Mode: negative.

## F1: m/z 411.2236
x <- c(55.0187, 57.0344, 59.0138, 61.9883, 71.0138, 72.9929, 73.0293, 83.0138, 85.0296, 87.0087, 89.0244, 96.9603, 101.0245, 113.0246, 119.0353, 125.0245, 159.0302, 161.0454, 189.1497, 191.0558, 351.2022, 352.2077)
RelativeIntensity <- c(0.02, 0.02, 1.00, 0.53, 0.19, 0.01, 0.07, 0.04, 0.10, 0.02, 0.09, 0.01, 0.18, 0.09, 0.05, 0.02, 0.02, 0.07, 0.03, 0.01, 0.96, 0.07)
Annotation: Composition C18H35O10-; not identified further. Class: Fatty Acyls. Confidence 1.00. Collision energy 27.5.
Assigned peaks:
- 351.2022 C16H31O8- (loss of C2H4O2)
- 161.0454 C6H9O5-
- 119.0353 C4H7O4-
- 113.0246 C5H5O3-
- 101.0245 C4H5O3-
- 89.0244 C3H5O3-
- 85.0296 C4H5O2-
- 73.0293 C3H5O2-
- 71.0138 C3H3O2-
- 59.0138 C2H3O2-

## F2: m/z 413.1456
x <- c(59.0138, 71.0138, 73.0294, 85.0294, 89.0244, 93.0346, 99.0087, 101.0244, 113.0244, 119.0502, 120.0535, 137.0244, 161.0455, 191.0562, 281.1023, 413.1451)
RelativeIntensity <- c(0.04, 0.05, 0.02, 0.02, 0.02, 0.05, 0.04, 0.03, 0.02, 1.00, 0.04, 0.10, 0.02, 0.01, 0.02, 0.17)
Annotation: Likely formula C19H26O10 ([M-H]-, ion C19H25O10-). Class: Organooxygen compounds. Confidence 0.99. Collision energy 27.5.
Assigned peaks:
- 413.1451 C19H25O10- precursor
- 137.0244 C7H5O3-
- 119.0502 C8H7O-
- 99.0087 C4H3O3-
- 93.0346 C6H5O-
- 71.0138 C3H3O2-
Candidates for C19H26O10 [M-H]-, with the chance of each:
- C=Cc1ccc(OC2OC(CO)C(O)C(O)C2OC2OCC(O)(CO)C2O)cc1 (in silico) 0.15
- C=Cc1ccc(OC2OC(COC3OCC(O)(CO)C3O)C(O)C(O)C2O)cc1 0.05
- other 0.80

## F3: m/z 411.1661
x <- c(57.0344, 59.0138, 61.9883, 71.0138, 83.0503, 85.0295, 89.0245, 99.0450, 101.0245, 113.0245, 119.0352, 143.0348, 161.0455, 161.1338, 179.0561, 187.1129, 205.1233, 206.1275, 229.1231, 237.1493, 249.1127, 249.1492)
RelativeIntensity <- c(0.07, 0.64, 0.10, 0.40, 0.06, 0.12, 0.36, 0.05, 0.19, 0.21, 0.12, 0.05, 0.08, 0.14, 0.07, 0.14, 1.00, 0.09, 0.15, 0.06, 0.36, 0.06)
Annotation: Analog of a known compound (CC(C)=CCc1cc(OC2OC(CO)C(O)C(O)C2O)cc(CC=C(C)C)c1C(O)C(=O)O); mass difference -54.0470, -C4H6. (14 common, 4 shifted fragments) Ion C20H27O9-, neutral C20H28O9. The scaffold is a hypothesis. Collision energy 27.5.
Assigned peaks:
- 249.1127 C14H17O4-
- 205.1233 C13H17O2-
- 187.1129 C13H15O-
- 179.0561 C6H11O6-
- 143.0348 C6H7O4-
- 119.0352 C4H7O4-
- 113.0245 C5H5O3-
- 101.0245 C4H5O3-
- 89.0245 C3H5O3-
- 85.0295 C4H5O2-
- 71.0138 C3H3O2-
- 59.0138 C2H3O2-
- 57.0344 C3H5O-

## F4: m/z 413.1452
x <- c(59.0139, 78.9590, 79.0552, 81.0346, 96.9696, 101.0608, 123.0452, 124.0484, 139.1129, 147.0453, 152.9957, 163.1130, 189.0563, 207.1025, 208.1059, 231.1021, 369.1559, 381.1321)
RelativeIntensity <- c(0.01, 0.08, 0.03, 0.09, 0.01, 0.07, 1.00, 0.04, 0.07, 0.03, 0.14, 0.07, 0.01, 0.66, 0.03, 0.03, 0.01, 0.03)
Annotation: Likely formula C19H26O10 ([M-H]-, ion C19H25O10-). Confidence 0.99. Collision energy 27.5.
Assigned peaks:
- 207.1025 C12H15O3-
- 163.1130 C11H15O-
- 139.1129 C9H15O-
- 123.0452 C7H7O2-
- 101.0608 C5H9O2-
- 81.0346 C5H5O-

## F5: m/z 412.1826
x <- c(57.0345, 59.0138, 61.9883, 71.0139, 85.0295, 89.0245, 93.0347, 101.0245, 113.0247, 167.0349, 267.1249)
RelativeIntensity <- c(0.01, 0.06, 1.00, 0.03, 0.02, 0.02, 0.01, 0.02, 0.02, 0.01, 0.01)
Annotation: Formula only (level 4): ion C16H30NO11-; adduct uncertain. Collision energy 27.5.
Assigned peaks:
- 59.0138 C2H3O2-

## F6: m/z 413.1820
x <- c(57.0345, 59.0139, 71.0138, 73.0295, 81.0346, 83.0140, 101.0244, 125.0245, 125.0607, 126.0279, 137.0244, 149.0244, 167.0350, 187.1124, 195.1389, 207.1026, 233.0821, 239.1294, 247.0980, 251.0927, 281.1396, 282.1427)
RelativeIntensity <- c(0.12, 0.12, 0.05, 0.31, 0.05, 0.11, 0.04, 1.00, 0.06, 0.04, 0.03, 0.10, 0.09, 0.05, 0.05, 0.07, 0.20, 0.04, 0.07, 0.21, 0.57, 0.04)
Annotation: Likely formula C20H30O9 ([M-H]-, ion C20H29O9-). Confidence 0.98. Collision energy 27.5.
Assigned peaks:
- 281.1396 C15H21O5-
- 251.0927 C13H15O5-
- 247.0980 C14H15O4-
- 233.0821 C13H13O4-
- 207.1026 C12H15O3-
- 195.1389 C12H19O2-
- 187.1124 C13H15O-
- 167.0350 C8H7O4-
- 149.0244 C8H5O3-
- 125.0607 C7H9O2-
- 125.0245 C6H5O3-
- 83.0140 C4H3O2-
- 81.0346 C5H5O-
- 73.0295 C3H5O2-
- 71.0138 C3H3O2-
- 59.0139 C2H3O2-
- 57.0345 C3H5O-

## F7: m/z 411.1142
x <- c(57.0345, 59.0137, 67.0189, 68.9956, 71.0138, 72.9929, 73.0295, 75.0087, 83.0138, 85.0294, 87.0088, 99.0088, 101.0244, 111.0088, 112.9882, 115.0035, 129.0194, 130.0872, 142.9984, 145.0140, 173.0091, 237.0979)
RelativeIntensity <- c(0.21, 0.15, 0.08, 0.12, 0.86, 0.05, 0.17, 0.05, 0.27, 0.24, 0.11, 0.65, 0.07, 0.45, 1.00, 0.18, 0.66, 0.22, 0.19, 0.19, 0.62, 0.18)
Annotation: Best ion formula, uncertain: C15H23O13-. Confidence 0.83. Collision energy 27.5.
Assigned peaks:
- 237.0979 C9H17O7-
- 173.0091 C6H5O6-
- 145.0140 C5H5O5-
- 142.9984 C5H3O5-
- 129.0194 C5H5O4-
- 115.0035 C4H3O4-
- 112.9882 C4HO4-
- 111.0088 C5H3O3-
- 101.0244 C4H5O3-
- 99.0088 C4H3O3-
- 87.0088 C3H3O3-
- 85.0294 C4H5O2-
- 83.0138 C4H3O2-
- 75.0087 C2H3O3-
- 73.0295 C3H5O2-
- 72.9929 C2HO3-
- 71.0138 C3H3O2-
- 67.0189 C4H3O-
- 59.0137 C2H3O2-
- 57.0345 C3H5O-

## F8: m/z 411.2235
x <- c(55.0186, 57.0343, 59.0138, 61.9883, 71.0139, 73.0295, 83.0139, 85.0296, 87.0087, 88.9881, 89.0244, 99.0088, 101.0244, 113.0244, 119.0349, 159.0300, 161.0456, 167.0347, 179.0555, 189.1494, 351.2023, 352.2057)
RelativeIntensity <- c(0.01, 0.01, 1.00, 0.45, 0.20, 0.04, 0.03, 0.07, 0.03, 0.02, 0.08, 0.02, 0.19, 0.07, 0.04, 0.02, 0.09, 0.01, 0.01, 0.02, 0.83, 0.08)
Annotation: Composition C18H35O10-; not identified further. Class: Fatty Acyls. Confidence 1.00. Collision energy 27.5.
Assigned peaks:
- 351.2023 C16H31O8- (loss of C2H4O2)
- 161.0456 C6H9O5-
- 113.0244 C5H5O3-
- 101.0244 C4H5O3-
- 89.0244 C3H5O3-
- 85.0296 C4H5O2-
- 73.0295 C3H5O2-
- 71.0139 C3H3O2-
- 59.0138 C2H3O2-

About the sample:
Species named by the depositors: Biancaea decapetala
Acquired on: Q Exactive
Study: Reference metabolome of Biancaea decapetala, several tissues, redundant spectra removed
